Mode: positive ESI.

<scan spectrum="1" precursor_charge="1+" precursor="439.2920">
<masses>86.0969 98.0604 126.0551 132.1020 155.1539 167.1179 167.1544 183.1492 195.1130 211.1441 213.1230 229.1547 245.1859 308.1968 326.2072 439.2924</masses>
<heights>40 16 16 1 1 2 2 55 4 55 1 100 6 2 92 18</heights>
<assignment>"C5H12N+" "C5H8NO+" "C6H8NO2+" "" "" "" "" "C10H19N2O+" "C10H15N2O2+" "C11H19N2O2+" "" "C11H21N2O3+" "C12H25N2O3+" "" "C16H28N3O4+" "C22H39N4O5+ precursor"</assignment>
</scan>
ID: C22H39N4O5+; most likely C22H38N4O5 as [M+H]+. No structure assigned. Class: Polypeptides. (p = 0.97). RT = 185 s.
Ranked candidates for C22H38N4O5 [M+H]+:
CC(C)CC(N)C(=O)N1CCCC1C(=O)N1CCCC1C(=O)NC(CC(C)C)C(=O)O 9%
CCC(C)C(N)C(=O)N1CCCC1C(=O)N1CCCC1C(=O)NC(CC(C)C)C(=O)O (in silico) 7%
CCC(C)C(NC(=O)C1CCCN1C(=O)C1CCCN1C(=O)C(N)CC(C)C)C(=O)O (in silico) 4%
CCC(C)C(N)C(=O)N1CCCC1C(=O)N1CCCC1C(=O)NC(C(=O)O)C(C)CC (in silico) 4%
something else 76%

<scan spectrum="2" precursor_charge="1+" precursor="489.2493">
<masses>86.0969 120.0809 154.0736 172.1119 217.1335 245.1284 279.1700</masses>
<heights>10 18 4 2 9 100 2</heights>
<assignment>"C5H12N+" "C8H10N+" "" "" "C13H17N2O+" "C14H17N2O2+" ""</assignment>
</scan>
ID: Ion formula C28H33N4O4+; adduct and structure open. Class: Carboxylic acids and derivatives. (p = 1.00). RT = 207 s

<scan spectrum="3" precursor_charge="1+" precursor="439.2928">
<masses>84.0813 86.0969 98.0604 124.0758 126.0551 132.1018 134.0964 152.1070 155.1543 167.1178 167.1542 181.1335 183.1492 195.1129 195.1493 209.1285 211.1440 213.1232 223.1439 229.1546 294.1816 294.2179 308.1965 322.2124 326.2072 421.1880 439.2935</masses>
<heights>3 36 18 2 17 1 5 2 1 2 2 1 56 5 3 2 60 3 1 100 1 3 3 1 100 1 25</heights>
<assignment>"" "C5H12N+" "C5H8NO+" "" "C6H8NO2+" "" "C9H12N+" "" "" "" "" "" "C10H19N2O+" "C10H15N2O2+" "" "" "C11H19N2O2+" "" "" "C11H21N2O3+" "" "" "" "" "C16H28N3O4+" "" "C22H39N4O5+ precursor"</assignment>
</scan>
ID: C22H39N4O5+; most likely C22H38N4O5 as [M+H]+. No structure assigned. Class: Polypeptides. (p = 0.97). RT = 202 s.
Ranked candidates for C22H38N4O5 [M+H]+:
CC(C)CC(N)C(=O)N1CCCC1C(=O)N1CCCC1C(=O)NC(CC(C)C)C(=O)O 9%
CCC(C)C(N)C(=O)N1CCCC1C(=O)N1CCCC1C(=O)NC(CC(C)C)C(=O)O (in silico) 7%
CCC(C)C(NC(=O)C1CCCN1C(=O)C1CCCN1C(=O)C(N)CC(C)C)C(=O)O (in silico) 4%
CCC(C)C(N)C(=O)N1CCCC1C(=O)N1CCCC1C(=O)NC(C(=O)O)C(C)CC (in silico) 4%
something else 76%

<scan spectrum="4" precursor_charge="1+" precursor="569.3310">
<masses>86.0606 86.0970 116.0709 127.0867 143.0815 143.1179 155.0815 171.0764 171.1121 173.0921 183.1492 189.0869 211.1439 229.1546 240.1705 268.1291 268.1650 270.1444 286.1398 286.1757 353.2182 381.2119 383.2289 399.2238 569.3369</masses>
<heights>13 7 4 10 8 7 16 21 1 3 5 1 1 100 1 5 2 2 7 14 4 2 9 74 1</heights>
<assignment>"C4H8NO+" "C5H12N+" "C5H10NO2+" "C6H11N2O+" "C6H11N2O2+" "C7H15N2O+" "C7H11N2O2+" "C7H11N2O3+" "" "" "C10H19N2O+" "" "" "C11H21N2O3+" "" "C12H18N3O4+" "" "" "C12H20N3O5+" "C13H24N3O4+" "" "" "C18H31N4O5+" "C18H31N4O6+" ""</assignment>
</scan>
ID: C26H45N6O8+; most likely C26H44N6O8 as [M+H]+. No structure assigned. (p = 0.96). RT = 177 s

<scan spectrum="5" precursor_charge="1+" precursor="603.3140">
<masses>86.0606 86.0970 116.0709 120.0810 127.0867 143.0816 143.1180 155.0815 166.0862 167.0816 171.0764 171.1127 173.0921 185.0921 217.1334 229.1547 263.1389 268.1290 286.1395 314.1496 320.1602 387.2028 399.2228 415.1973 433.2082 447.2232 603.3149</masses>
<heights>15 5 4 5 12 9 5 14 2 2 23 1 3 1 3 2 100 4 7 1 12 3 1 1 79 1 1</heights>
<assignment>"C4H8NO+" "C5H12N+" "C5H10NO2+" "C8H10N+" "C6H11N2O+" "C6H11N2O2+" "C7H15N2O+" "C7H11N2O2+" "" "" "C7H11N2O3+" "" "" "" "" "" "C14H19N2O3+" "C12H18N3O4+" "C12H20N3O5+" "" "C16H22N3O4+" "" "" "" "C21H29N4O6+" "" "C29H43N6O8+ precursor"</assignment>
</scan>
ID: C29H43N6O8+; most likely C29H42N6O8 as [M+H]+. No structure assigned. Class: Carboxylic acids and derivatives. (p = 0.99). RT = 200 s

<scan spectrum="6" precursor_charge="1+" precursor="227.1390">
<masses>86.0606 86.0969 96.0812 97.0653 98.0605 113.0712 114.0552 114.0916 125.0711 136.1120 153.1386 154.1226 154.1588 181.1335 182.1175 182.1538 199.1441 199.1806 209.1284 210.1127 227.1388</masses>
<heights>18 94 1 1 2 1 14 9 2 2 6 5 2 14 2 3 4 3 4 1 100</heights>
<assignment>"C4H8NO+" "C5H12N+" "" "" "" "" "C5H8NO2+" "C6H12NO+" "" "" "C9H17N2+" "C9H16NO+" "" "C10H17N2O+" "" "" "C10H19N2O2+" "" "C11H17N2O2+" "" "C11H19N2O3+ precursor"</assignment>
</scan>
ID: C11H19N2O3+; most likely C11H18N2O3 as [M+H]+. No structure assigned. Class: Carboxylic acids and derivatives. (p = 0.96). RT = 199 s.
Ranked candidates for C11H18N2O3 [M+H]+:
CC(C)CC1NC(=O)C2C(O)CCN2C1=O 27%
cyclo(L-Leu-L-4-Hyp), CC(C)CC1NC(=O)C2CC(O)CN2C1=O 12%
cyclo(2-Hydroxy-Pro-Leu), CC(C)CC1NC(=O)C2(O)CCCN2C1=O 9%
CCC(C)C1NC(=O)C2C(O)CCN2C1=O 6%
CC(C)CC1N=C(O)C2CCC(O)N2C1=O 6%
something else 40%

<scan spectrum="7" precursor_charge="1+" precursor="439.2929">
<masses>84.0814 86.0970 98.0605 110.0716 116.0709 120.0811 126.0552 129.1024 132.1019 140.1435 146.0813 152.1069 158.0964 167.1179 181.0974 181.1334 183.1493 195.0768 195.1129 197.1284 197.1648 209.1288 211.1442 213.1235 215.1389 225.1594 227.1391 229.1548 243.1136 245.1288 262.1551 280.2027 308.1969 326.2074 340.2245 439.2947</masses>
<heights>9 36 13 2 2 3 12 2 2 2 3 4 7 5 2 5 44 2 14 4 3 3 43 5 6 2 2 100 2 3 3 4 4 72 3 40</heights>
<assignment>"C5H10N+" "C5H12N+" "C5H8NO+" "" "" "" "C6H8NO2+" "" "" "" "" "C9H14NO+" "C11H12N+" "C9H15N2O+" "" "C10H17N2O+" "C10H19N2O+" "" "C10H15N2O2+" "" "" "" "C11H19N2O2+" "C10H17N2O3+" "C10H19N2O3+" "" "" "C11H21N2O3+" "" "" "" "" "C16H26N3O3+" "C16H28N3O4+" "" "C22H39N4O5+ precursor"</assignment>
</scan>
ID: C22H39N4O5+; most likely C22H38N4O5 as [M+H]+. No structure assigned. Class: Polypeptides. (p = 0.97). RT = 213 s.
Ranked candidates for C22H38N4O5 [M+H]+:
CC(C)CC(N)C(=O)N1CCCC1C(=O)N1CCCC1C(=O)NC(CC(C)C)C(=O)O 12%
CCC(C)C(NC(=O)C1CCCN1C(=O)C1CCCN1C(=O)C(N)CC(C)C)C(=O)O (in silico) 7%
CCC(C)C(N)C(=O)N1CCCC1C(=O)N1CCCC1C(=O)NC(C(=O)O)C(C)CC (in silico) 4%
something else 77%

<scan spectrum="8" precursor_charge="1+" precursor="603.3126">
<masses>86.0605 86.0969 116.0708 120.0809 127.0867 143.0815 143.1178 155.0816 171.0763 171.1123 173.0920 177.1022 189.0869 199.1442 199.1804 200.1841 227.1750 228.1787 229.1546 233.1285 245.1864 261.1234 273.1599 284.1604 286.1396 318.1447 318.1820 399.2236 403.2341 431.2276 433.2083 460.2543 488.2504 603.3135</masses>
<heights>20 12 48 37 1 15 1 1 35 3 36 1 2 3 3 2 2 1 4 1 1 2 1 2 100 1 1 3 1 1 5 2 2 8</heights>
<assignment>"C4H8NO+" "C5H12N+" "C5H10NO2+" "C8H10N+" "" "C6H11N2O2+" "" "" "C7H11N2O3+" "" "C7H13N2O3+" "" "" "" "" "" "" "" "" "" "" "" "" "" "C12H20N3O5+" "" "" "" "" "" "C21H29N4O6+" "" "" "C29H43N6O8+ precursor"</assignment>
</scan>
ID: C29H43N6O8+; most likely C29H42N6O8 as [M+H]+. No structure assigned. (p = 0.98). RT = 184 s

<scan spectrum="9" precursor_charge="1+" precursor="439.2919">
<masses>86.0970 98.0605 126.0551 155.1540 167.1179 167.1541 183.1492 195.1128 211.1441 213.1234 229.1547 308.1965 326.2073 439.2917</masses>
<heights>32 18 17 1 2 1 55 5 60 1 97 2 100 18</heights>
<assignment>"C5H12N+" "C5H8NO+" "C6H8NO2+" "" "" "" "C10H19N2O+" "C10H15N2O2+" "C11H19N2O2+" "" "C11H21N2O3+" "" "C16H28N3O4+" "C22H39N4O5+ precursor"</assignment>
</scan>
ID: C22H39N4O5+; most likely C22H38N4O5 as [M+H]+. No structure assigned. Class: Polypeptides. (p = 0.98). RT = 179 s.
Ranked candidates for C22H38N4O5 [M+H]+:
CC(C)CC(N)C(=O)N1CCCC1C(=O)N1CCCC1C(=O)NC(CC(C)C)C(=O)O 9%
CCC(C)C(N)C(=O)N1CCCC1C(=O)N1CCCC1C(=O)NC(CC(C)C)C(=O)O (in silico) 7%
CCC(C)C(NC(=O)C1CCCN1C(=O)C1CCCN1C(=O)C(N)CC(C)C)C(=O)O (in silico) 4%
CCC(C)C(N)C(=O)N1CCCC1C(=O)N1CCCC1C(=O)NC(C(=O)O)C(C)CC (in silico) 4%
something else 76%

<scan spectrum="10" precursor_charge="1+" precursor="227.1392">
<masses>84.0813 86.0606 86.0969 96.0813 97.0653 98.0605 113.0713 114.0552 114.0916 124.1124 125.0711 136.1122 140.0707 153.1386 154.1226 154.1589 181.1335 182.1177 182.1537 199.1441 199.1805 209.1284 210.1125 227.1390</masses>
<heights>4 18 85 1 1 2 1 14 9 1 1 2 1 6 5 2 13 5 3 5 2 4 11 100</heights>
<assignment>"C5H10N+" "C4H8NO+" "C5H12N+" "" "" "" "" "C5H8NO2+" "C6H12NO+" "" "" "" "" "C9H17N2+" "C9H16NO+" "" "C10H17N2O+" "C10H16NO2+" "" "C10H19N2O2+" "" "C11H17N2O2+" "C11H16NO3+" "C11H19N2O3+ precursor"</assignment>
</scan>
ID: C11H19N2O3+; most likely C11H18N2O3 as [M+H]+. No structure assigned. Class: Carboxylic acids and derivatives. (p = 0.95). RT = 213 s.
Ranked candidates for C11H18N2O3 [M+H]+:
CC(C)CC1NC(=O)C2C(O)CCN2C1=O 27%
cyclo(L-Leu-L-4-Hyp), CC(C)CC1NC(=O)C2CC(O)CN2C1=O 12%
cyclo(2-Hydroxy-Pro-Leu), CC(C)CC1NC(=O)C2(O)CCCN2C1=O 9%
CCC(C)C1NC(=O)C2C(O)CCN2C1=O 6%
CC(C)CC1N=C(O)C2CCC(O)N2C1=O 6%
something else 40%

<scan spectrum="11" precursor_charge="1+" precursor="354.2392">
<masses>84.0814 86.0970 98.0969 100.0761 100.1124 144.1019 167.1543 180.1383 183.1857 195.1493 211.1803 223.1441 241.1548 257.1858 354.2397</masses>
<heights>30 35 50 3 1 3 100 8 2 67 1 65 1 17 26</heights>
<assignment>"C5H10N+" "C5H12N+" "C6H12N+" "" "" "" "C10H19N2+" "C11H18NO+" "" "C11H19N2O+" "" "C12H19N2O2+" "" "C13H25N2O3+" "C18H32N3O4+ precursor"</assignment>
</scan>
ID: C18H32N3O4+; most likely C18H31N3O4 as [M+H]+. No structure assigned. Class: Carboxylic acids and derivatives. (p = 0.91). RT = 178 s

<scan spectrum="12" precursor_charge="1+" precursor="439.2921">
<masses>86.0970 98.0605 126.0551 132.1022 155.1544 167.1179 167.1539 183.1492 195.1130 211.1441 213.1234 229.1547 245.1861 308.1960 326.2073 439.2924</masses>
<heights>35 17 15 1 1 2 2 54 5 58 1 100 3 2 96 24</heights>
<assignment>"C5H12N+" "C5H8NO+" "C6H8NO2+" "" "" "" "" "C10H19N2O+" "C10H15N2O2+" "C11H19N2O2+" "" "C11H21N2O3+" "" "" "C16H28N3O4+" "C22H39N4O5+ precursor"</assignment>
</scan>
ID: C22H39N4O5+; most likely C22H38N4O5 as [M+H]+. No structure assigned. Class: Polypeptides. (p = 0.97). RT = 191 s.
Ranked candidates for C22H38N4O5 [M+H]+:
CC(C)CC(N)C(=O)N1CCCC1C(=O)N1CCCC1C(=O)NC(CC(C)C)C(=O)O 9%
CCC(C)C(N)C(=O)N1CCCC1C(=O)N1CCCC1C(=O)NC(CC(C)C)C(=O)O (in silico) 7%
CCC(C)C(NC(=O)C1CCCN1C(=O)C1CCCN1C(=O)C(N)CC(C)C)C(=O)O (in silico) 4%
CCC(C)C(N)C(=O)N1CCCC1C(=O)N1CCCC1C(=O)NC(C(=O)O)C(C)CC (in silico) 4%
something else 76%

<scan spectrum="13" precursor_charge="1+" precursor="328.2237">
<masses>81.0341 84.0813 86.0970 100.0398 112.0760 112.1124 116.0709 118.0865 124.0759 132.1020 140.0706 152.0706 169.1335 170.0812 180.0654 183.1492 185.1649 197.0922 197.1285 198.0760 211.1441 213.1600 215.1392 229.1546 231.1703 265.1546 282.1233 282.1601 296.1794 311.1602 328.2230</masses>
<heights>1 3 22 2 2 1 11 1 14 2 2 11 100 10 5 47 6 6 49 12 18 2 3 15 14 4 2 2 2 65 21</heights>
<assignment>"" "" "C5H12N+" "" "" "" "C5H10NO2+" "" "C7H10NO+" "" "" "C8H10NO2+" "C9H17N2O+" "C8H12NO3+" "C9H10NO3+" "C10H19N2O+" "C10H21N2O+" "C9H13N2O3+" "C10H17N2O2+" "C9H12NO4+" "C11H19N2O2+" "" "" "C11H21N2O3+" "C11H23N2O3+" "" "" "" "" "" "C16H30N3O4+ precursor"</assignment>
</scan>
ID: C16H30N3O4+; most likely C16H29N3O4 as [M+H]+. No structure assigned. (p = 0.99). RT = 182 s

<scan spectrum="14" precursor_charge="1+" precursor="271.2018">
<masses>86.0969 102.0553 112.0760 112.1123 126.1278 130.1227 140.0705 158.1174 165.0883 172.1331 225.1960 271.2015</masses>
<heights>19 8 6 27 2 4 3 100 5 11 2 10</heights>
<assignment>"C5H12N+" "C4H8NO2+" "C6H10NO+" "C7H14N+" "" "C7H16NO+" "" "C8H16NO2+" "" "C9H18NO2+" "" "C14H27N2O3+ precursor"</assignment>
</scan>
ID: C14H27N2O3+; most likely C14H26N2O3 as [M+H]+. No structure assigned. Class: Carboxylic acids and derivatives. (p = 0.96). RT = 204 s.
Ranked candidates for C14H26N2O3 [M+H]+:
CC(C)CC(NC(C)C(=O)NC1CCCC1)C(=O)O 45%
CC(C)CC(NC(C)C(=O)N1CCCCC1)C(=O)O 19%
something else 36%

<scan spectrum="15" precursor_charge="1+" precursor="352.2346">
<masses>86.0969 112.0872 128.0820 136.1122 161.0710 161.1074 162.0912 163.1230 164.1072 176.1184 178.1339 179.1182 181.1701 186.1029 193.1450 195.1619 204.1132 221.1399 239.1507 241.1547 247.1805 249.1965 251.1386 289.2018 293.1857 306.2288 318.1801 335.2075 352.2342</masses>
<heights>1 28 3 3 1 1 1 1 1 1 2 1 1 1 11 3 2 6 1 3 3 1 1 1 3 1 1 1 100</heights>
<assignment>"" "C5H10N3+" "C5H10N3O+" "C9H14N+" "C9H9N2O+" "C10H13N2+" "C10H12NO+" "" "" "C10H14N3+" "C10H16N3+" "C10H15N2O+" "" "" "C10H17N4+" "" "C11H14N3O+" "" "" "C12H21N2O3+" "C15H23N2O+" "" "" "" "C16H25N2O3+" "" "" "C17H27N4O3+" "C17H30N5O3+ precursor"</assignment>
</scan>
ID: Ion formula C17H30N5O3+; adduct and structure open. Class: Carboxylic acids and derivatives. (p = 0.98). RT = 197 s

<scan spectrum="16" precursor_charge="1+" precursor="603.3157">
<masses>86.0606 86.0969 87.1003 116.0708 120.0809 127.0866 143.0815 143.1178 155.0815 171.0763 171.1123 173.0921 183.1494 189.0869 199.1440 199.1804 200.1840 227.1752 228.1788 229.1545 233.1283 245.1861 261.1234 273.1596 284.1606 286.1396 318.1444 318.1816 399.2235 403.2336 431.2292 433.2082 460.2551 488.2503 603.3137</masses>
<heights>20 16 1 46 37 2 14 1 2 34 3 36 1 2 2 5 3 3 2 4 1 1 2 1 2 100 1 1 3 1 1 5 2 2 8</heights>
<assignment>"C4H8NO+" "C5H12N+" "" "C5H10NO2+" "C8H10N+" "" "C6H11N2O2+" "" "" "C7H11N2O3+" "" "C7H13N2O3+" "" "" "" "C11H23N2O+" "" "" "" "" "" "" "" "" "" "C12H20N3O5+" "" "" "" "" "" "C21H29N4O6+" "" "" "C29H43N6O8+ precursor"</assignment>
</scan>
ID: C29H43N6O8+; most likely C29H42N6O8 as [M+H]+. No structure assigned. (p = 0.98). RT = 183 s

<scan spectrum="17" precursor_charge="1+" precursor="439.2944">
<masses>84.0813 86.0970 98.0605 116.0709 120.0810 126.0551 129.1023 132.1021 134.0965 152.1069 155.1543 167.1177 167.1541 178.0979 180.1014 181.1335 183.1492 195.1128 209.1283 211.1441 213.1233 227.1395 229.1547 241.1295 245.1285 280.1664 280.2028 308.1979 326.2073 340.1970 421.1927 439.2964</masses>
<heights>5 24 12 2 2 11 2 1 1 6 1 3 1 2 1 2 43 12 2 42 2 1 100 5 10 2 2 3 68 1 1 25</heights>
<assignment>"C5H10N+" "C5H12N+" "C5H8NO+" "" "" "C6H8NO2+" "" "" "" "C9H14NO+" "" "" "" "" "" "" "C10H19N2O+" "C10H15N2O2+" "" "C11H19N2O2+" "" "" "C11H21N2O3+" "C10H17N4O3+" "" "" "" "" "C16H28N3O4+" "" "" "C22H39N4O5+ precursor"</assignment>
</scan>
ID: C22H39N4O5+; most likely C22H38N4O5 as [M+H]+. No structure assigned. Class: Polypeptides. (p = 0.95). RT = 208 s.
Ranked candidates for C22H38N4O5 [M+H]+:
CC(C)CC(N)C(=O)N1CCCC1C(=O)N1CCCC1C(=O)NC(CC(C)C)C(=O)O 9%
CCC(C)C(N)C(=O)N1CCCC1C(=O)N1CCCC1C(=O)NC(CC(C)C)C(=O)O (in silico) 7%
CCC(C)C(NC(=O)C1CCCN1C(=O)C1CCCN1C(=O)C(N)CC(C)C)C(=O)O (in silico) 4%
CCC(C)C(N)C(=O)N1CCCC1C(=O)N1CCCC1C(=O)NC(C(=O)O)C(C)CC (in silico) 4%
something else 76%

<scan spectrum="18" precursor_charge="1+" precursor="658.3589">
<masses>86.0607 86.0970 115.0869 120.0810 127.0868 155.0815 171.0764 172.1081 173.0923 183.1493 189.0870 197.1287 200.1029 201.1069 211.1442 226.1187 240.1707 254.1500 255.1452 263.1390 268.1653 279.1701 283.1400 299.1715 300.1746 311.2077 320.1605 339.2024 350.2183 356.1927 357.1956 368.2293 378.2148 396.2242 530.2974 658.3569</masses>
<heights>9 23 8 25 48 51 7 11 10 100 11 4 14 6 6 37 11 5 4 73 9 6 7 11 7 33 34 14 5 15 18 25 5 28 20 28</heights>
<assignment>"C4H8NO+" "C5H12N+" "C5H11N2O+" "C8H10N+" "C6H11N2O+" "C7H11N2O2+" "C7H11N2O3+" "C7H14N3O2+" "C7H13N2O3+" "C10H19N2O+" "C7H13N2O4+" "C10H17N2O2+" "C8H14N3O3+" "" "C11H19N2O2+" "C10H16N3O3+" "C12H22N3O2+" "C12H20N3O3+" "" "C14H19N2O3+" "C13H22N3O3+" "C15H23N2O3+" "" "" "C22H22N+" "" "C16H22N3O4+" "" "" "C15H26N5O5+" "C24H25N2O+" "" "C18H28N5O4+" "C18H30N5O5+" "C27H40N5O6+" "C32H48N7O8+ precursor"</assignment>
</scan>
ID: C32H48N7O8+; most likely C32H47N7O8 as [M+H]+. No structure assigned. Class: Polypeptides. (p = 0.99). RT = 212 s

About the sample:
Mass spectrometer: Q Exactive
Extract: PPL SPE, not acidified
Run type: medium control
Medium: iron-supplemented medium
Title: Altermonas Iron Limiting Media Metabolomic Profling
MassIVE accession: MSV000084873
